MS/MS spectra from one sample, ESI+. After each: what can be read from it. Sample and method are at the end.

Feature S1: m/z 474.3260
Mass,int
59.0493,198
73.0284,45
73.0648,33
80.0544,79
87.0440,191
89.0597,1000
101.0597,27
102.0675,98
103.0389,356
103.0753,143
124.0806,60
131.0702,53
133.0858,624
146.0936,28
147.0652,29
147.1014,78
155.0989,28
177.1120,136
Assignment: C21H48NO10+; most likely C21H44O10 as [M+NH4]+. No structure assigned. Likely class: Organooxygen compounds. Estimated probability 0.96. tR 847 s.
Possible structures for C21H44O10 [M+NH4]+ (probability): CCOCCOCCOCCOCCOCCOCCOCCOCCOCCOC: 0.12; not listed: 0.88

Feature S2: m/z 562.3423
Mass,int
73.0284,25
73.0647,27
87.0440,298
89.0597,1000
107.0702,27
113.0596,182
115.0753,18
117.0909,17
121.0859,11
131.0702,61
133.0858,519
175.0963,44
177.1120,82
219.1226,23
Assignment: Peaks explained: 133.0858 C6H13O3+, 89.0597 C4H9O2+. C24H52NO13+; most likely C24H48O13 as [M+NH4]+. No structure assigned. Estimated probability 0.94. tR 807 s.
Possible structures for C24H48O13 [M+NH4]+ (probability): COC(=O)CCOCCOCCOCCOCCOCCOCCOCCOCCOCCOCCO: 0.40; O=C(O)CCCOCCOCCOCCOCCOCCOCCOCCOCCOCCOCCO (in silico): 0.04; not listed: 0.56

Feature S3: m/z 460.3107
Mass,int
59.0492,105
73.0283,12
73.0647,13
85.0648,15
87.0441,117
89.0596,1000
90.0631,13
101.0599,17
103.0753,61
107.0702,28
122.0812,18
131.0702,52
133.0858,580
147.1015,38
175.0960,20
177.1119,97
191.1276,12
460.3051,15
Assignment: C20H46NO10+; most likely C20H42O10 as [M+NH4]+. No structure assigned. Likely class: Organooxygen compounds. Estimated probability 0.99. tR 807 s.
Possible structures for C20H42O10 [M+NH4]+ (probability): CC(O)COC(C)COCCOCCOCCOCCOCCOCCOCCO (in silico): 0.09; CC(CO)OCC(C)OCCOCCOCCOCCOCCOCCOCCO (in silico): 0.06; not listed: 0.85

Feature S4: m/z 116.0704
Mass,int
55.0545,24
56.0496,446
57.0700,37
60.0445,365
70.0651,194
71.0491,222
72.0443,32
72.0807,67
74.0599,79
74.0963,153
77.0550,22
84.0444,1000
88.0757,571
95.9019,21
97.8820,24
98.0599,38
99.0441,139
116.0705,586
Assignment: No annotation. tR 827 s.

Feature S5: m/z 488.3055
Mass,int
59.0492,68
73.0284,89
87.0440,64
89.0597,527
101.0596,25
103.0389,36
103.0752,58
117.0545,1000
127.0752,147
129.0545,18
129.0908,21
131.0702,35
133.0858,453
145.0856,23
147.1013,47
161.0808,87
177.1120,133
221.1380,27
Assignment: Fragment formulas: 117.0545 C5H9O3+, 89.0597 C4H9O2+. C21H46NO11+; most likely C21H42O11 as [M+NH4]+. No structure assigned. Likely class: Carboxylic acids and derivatives. Estimated probability 0.97. tR 847 s.
Possible structures for C21H42O11 [M+NH4]+ (probability): CCOCCOCCOCCOCCOCCOCCOCCOCCOCC(=O)OC: 0.40; CCOC(=O)CCOCCOCCOCCOCCOCCOCCOCCOCCO: 0.25; not listed: 0.35

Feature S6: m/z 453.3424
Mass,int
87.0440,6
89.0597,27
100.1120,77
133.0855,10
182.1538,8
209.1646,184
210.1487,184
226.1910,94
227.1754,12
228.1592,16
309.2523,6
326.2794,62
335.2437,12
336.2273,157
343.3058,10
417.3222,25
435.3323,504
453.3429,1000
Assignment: The ion is C24H45N4O4+. Likely class: Lactams. Estimated probability 1.00. tR 811 s.

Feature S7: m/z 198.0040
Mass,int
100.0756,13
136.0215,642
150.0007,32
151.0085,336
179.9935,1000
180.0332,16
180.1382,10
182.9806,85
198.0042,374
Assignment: Fragment formulas: 179.9935 C8H6NS2+, 136.0215 C7H6NS+. C8H8NOS2+; most likely C8H7NOS2 as [M+H]+. No structure assigned. Likely class: Benzothiazoles. Estimated probability 0.89. tR 851 s.
Possible structures for C8H7NOS2 [M+H]+ (probability): 2-methylsulfinyl-1,3-benzothiazole, CS(=O)c1nc2ccccc2s1 (in silico): 0.21; not listed: 0.79

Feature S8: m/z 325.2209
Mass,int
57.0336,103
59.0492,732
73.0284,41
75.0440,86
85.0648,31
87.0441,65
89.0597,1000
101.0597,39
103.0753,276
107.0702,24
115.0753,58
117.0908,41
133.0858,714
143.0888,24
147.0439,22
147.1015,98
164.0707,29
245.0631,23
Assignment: Peaks explained: 133.0858 C6H13O3+, 103.0753 C5H11O2+, 89.0597 C4H9O2+, 59.0492 C3H7O+. C15H33O7+; most likely C15H32O7 as [M+H]+. No structure assigned. Likely class: Organooxygen compounds. Estimated probability 0.97. tR 810 s.
Possible structures for C15H32O7 [M+H]+ (probability): OCCCOCCCOCCCOCCOCCOCCO (in silico): 0.06; CCOCCOCCOCCOCCOCCOCCOC: 0.05; COCCOCCCOCCOCCOCCOCCOC (in silico): 0.03; not listed: 0.86

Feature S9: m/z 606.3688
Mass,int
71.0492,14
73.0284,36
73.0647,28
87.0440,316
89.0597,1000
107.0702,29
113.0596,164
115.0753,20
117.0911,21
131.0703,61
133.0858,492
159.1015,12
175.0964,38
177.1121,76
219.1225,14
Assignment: C26H56NO14+; most likely C26H52O14 as [M+NH4]+. No structure assigned. Estimated probability 0.98. tR 818 s.
Possible structures for C26H52O14 [M+NH4]+ (probability): COC(=O)CCOCCOCCOCCOCCOCCOCCOCCOCCOCCOCCOCCO: 0.27; OCCOCCOCCOCCOCCOCCOC=COCCOCCOCCOCCOCCOCCO (in silico): 0.04; CC(=O)OCCOCCOCCOCCOCCOCCOCCOCCOCCOCCOCCOCCO (in silico): 0.03; not listed: 0.66

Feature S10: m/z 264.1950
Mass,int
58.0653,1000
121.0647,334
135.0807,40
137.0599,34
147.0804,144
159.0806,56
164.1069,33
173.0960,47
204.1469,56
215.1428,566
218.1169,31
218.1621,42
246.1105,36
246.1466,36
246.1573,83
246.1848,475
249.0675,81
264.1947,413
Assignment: Assigned ions: 246.1848 C16H24NO+, 215.1428 C15H19O+, 58.0653 C3H8N+. The ion is C16H26NO2+. Likely class: Phenol ethers. Estimated probability 0.99. tR 848 s.

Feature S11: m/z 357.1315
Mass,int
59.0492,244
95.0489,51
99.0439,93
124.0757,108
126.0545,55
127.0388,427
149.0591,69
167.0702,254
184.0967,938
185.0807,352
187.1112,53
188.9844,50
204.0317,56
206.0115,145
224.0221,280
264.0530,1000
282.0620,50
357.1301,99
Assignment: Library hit: topiramate; C12H21NO8S; [M+NH4]+; CC1(C)OC2COC3(COS(N)(=O)=O)OC(C)(C)OC3C2O1. No standard was run, so an isomer is possible. (Dioxolopyrans). tR 853 s.

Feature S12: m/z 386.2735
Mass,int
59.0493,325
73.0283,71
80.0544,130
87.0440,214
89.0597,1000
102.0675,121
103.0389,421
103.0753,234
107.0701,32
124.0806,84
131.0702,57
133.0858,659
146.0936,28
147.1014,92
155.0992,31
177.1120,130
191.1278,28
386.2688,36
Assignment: Peaks explained: 133.0858 C6H13O3+, 103.0389 C4H7O3+, 89.0597 C4H9O2+. C17H40NO8+; most likely C17H36O8 as [M+NH4]+. No structure assigned. Likely class: Organooxygen compounds. Estimated probability 0.93. tR 818 s.
Possible structures for C17H36O8 [M+NH4]+ (probability): CC(CO)OCC(C)OCC(C)OCCOCCOCCOCCO (in silico): 0.15; CCCOCCOCCOCCOCCOCCOCCOCCO: 0.04; not listed: 0.81

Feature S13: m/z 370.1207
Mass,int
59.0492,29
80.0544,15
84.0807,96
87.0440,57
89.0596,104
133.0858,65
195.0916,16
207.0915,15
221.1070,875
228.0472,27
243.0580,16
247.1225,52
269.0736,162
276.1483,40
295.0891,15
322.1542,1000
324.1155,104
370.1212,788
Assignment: C19H20N3O3S+; most likely C19H19N3O3S as [M+H]+. No structure assigned. Likely class: Benzothiazepines. Estimated probability 0.95. tR 823 s.
Possible structures for C19H19N3O3S [M+H]+ (probability): O=C(O)CN1CCN(C2=Nc3ccccc3S(=O)c3ccccc32)CC1 (in silico): 0.22; not listed: 0.78

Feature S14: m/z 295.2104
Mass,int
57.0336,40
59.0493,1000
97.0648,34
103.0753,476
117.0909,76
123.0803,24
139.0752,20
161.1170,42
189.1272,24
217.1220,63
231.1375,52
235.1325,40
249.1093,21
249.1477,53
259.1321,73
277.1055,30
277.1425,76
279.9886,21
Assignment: Assigned ions: 103.0753 C5H11O2+, 59.0493 C3H7O+. C14H31O6+; most likely C14H30O6 as [M+H]+. No structure assigned. Likely class: Organooxygen compounds. Estimated probability 0.97. tR 846 s.
Possible structures for C14H30O6 [M+H]+ (probability): CC(O)COC(C)COC(C)COC(C)COCCO (in silico): 0.13; not listed: 0.87

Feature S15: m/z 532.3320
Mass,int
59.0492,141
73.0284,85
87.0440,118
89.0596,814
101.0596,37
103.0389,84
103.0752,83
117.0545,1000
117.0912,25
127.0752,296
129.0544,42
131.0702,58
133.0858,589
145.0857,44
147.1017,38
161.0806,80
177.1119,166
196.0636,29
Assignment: Main product ions: 133.0858 C6H13O3+, 117.0545 C5H9O3+, 89.0596 C4H9O2+. C23H50NO12+; most likely C23H46O12 as [M+NH4]+. No structure assigned. Likely class: Carboxylic acids and derivatives. Estimated probability 0.96. tR 860 s.
Possible structures for C23H46O12 [M+NH4]+ (probability): CCOCCOCCOCCOCCOCCOCCOCCOCCOCCOCC(=O)OC: 0.30; CCOC(=O)CCOCCOCCOCCOCCOCCOCCOCCOCCOCCO: 0.08; not listed: 0.62

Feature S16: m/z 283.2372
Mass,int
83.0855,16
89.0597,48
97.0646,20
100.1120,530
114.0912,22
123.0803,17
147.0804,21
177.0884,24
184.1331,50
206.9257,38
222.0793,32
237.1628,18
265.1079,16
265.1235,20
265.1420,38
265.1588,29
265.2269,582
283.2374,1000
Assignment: The ion is C16H31N2O2+. Estimated probability 0.99. tR 857 s.

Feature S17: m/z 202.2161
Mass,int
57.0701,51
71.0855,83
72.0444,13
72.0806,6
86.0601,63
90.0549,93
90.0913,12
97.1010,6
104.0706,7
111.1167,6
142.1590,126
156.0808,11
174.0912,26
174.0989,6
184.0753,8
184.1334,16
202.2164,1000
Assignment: C12H28NO+; most likely C12H27NO as [M+H]+. No structure assigned. Estimated probability 0.91. tR 849 s.

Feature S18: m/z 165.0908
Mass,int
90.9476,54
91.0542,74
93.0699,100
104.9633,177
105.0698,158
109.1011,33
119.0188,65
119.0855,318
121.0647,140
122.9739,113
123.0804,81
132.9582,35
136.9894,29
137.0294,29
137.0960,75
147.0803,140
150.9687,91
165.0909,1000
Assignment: Peaks explained: 119.0855 C9H11+, 105.0698 C8H9+. The ion is C10H13O2+. Estimated probability 1.00. tR 821 s.
Possible structures for C10H12O2 [M+H]+ (probability): Duroquinone, CC1=C(C)C(=O)C(C)=C(C)C1=O: 0.10; 2-caren-4,8-olide, CC1=CC2C3CC1OC(=O)C23C: 0.07; CC1=C2CCC(C)C=C2OC1=O: 0.06; not listed: 0.77

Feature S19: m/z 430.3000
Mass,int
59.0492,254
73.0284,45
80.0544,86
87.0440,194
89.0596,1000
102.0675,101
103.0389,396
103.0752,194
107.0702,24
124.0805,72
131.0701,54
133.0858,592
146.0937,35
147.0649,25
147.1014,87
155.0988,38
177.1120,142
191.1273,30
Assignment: Peaks explained: 133.0858 C6H13O3+, 103.0389 C4H7O3+, 89.0596 C4H9O2+. C19H44NO9+; most likely C19H40O9 as [M+NH4]+. No structure assigned. Likely class: Organooxygen compounds. Estimated probability 0.97. tR 833 s.

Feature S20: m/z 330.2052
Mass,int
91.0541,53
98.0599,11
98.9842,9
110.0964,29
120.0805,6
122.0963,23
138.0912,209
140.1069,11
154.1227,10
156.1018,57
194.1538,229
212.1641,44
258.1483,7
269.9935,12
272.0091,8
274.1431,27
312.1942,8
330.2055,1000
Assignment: C20H28NO3+; most likely C20H28NO3 as [M]+. No structure assigned. Estimated probability 0.72. tR 808 s.
Possible structures for C20H28NO3 [M]+ (probability): CCCC[N+]1(C)C2CC(OC(=O)Cc3ccccc3)CC1C1OC12: 0.10; CC(C)C[N+]1(C)C2CC(OC(=O)Cc3ccccc3)CC1C1OC12 (in silico): 0.06; not listed: 0.84

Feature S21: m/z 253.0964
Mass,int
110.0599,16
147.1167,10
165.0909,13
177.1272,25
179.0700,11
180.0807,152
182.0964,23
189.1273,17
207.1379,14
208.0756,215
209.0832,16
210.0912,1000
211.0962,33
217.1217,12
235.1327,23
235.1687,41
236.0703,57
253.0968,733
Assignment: Fragments: 236.0703 C15H10NO2+, 210.0912 C14H12NO+, 208.0756 C14H10NO+. 2-Hydroxycarbamazepine, C15H12N2O2, [M+H]+, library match (level 2). SMILES NC(=O)N1c2ccccc2C=Cc2cc(O)ccc21 Could also be 3-Hydroxycarbamazepine (NC(=O)N1c2ccccc2C=Cc2ccc(O)cc21). Belongs to Organoheterocyclic compounds / Benzazepines. tR 859 s.

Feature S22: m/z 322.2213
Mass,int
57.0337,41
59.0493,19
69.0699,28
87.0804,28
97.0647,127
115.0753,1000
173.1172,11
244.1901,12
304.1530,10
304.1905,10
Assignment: C15H32NO6+; most likely C15H28O6 as [M+NH4]+. No structure assigned. Estimated probability 0.90. tR 853 s.

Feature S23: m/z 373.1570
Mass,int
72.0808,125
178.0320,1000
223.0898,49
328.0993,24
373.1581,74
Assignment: C20H24N2O3S, seen as [M+H]+; assigned to Desacetyldiltiazem, COc1ccc(C2Sc3ccccc3N(CCN(C)C)C(=O)C2O)cc1. Likely class: Benzothiazepines. Estimated probability 0.99. tR 857 s.
Possible structures for C20H24N2O3S [M+H]+ (probability): Desacetyldiltiazem, COc1ccc(C2Sc3ccccc3N(CCN(C)C)C(=O)C2O)cc1: 0.99; not listed: 0.01

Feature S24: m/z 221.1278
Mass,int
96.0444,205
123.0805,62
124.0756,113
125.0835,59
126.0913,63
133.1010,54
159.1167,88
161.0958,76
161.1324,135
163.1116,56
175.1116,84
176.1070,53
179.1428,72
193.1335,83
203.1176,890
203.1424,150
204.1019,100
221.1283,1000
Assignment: C12H17N2O2+; most likely C12H16N2O2 as [M+H]+. No structure assigned. Estimated probability 0.85. tR 859 s.

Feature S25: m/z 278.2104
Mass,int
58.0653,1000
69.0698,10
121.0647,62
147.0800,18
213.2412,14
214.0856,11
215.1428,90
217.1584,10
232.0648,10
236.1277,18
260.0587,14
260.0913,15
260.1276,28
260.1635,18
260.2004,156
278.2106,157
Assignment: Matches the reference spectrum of Venlafaxine. Formula C17H27NO2, ion [M+H]+, structure COc1ccc(C(CN(C)C)C2(O)CCCCC2)cc1. The spectrum does not separate it from Zenidolol (Cc1ccc(OCC(O)C(C)NC(C)C)c2c1CCC2). (Phenol ethers). tR 854 s.

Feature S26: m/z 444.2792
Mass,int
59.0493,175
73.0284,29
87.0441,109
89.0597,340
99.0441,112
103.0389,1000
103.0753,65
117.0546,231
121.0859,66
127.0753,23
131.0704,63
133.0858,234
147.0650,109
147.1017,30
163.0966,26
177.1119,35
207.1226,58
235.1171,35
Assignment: Assigned ions: 133.0858 C6H13O3+, 103.0389 C4H7O3+, 89.0597 C4H9O2+. C19H42NO10+; most likely C19H38O10 as [M+NH4]+. No structure assigned. Likely class: Carboxylic acids and derivatives. Estimated probability 0.97. tR 848 s.
Possible structures for C19H38O10 [M+NH4]+ (probability): CCOC(=O)COCCOCCOCCOCCOCCOCCOCCOC: 0.27; CCOCCOCCOCCOCCOCCOCCOCCOCC(=O)OC: 0.04; not listed: 0.69

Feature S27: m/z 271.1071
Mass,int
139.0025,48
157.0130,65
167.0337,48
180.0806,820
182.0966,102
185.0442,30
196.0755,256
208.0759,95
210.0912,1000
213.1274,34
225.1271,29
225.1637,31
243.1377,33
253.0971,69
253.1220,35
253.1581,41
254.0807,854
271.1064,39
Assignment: Tentative: 10,11-Dihydro-10,11-dihydroxycarbamazepine (C15H14N2O3, [M+H]+), NC(=O)N1c2ccccc2C(O)C(O)c2ccccc21, or a close isomer. Class: Benzazepines. tR 837 s.

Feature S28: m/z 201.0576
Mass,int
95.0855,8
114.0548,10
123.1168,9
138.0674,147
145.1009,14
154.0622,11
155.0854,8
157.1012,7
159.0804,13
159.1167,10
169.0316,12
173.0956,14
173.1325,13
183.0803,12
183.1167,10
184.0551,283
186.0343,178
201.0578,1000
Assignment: C9H13O3S+; most likely C9H12O3S as [M+H]+. No structure assigned. Estimated probability 0.96. tR 828 s.

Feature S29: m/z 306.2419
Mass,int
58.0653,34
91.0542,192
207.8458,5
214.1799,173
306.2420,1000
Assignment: Assigned ions: 214.1799 C12H24NO2+, 91.0542 C7H7+. C19H32NO2+; most likely C19H32NO2 as [M]+. No structure assigned. Likely class: Benzene and substituted derivatives. Estimated probability 0.98. tR 849 s.
Possible structures for C19H32NO2 [M]+ (probability): C[N+](C)(CCCCCCCCCC(=O)O)Cc1ccccc1 (in silico): 0.21; not listed: 0.79

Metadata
MS platform: Q Exactive HF
Extract: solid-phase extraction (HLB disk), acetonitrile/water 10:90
Method: LC-HRMS Q Exactive HF, positive mode
Setting: river, Luxembourg monitoring
Material: river surface water
Project: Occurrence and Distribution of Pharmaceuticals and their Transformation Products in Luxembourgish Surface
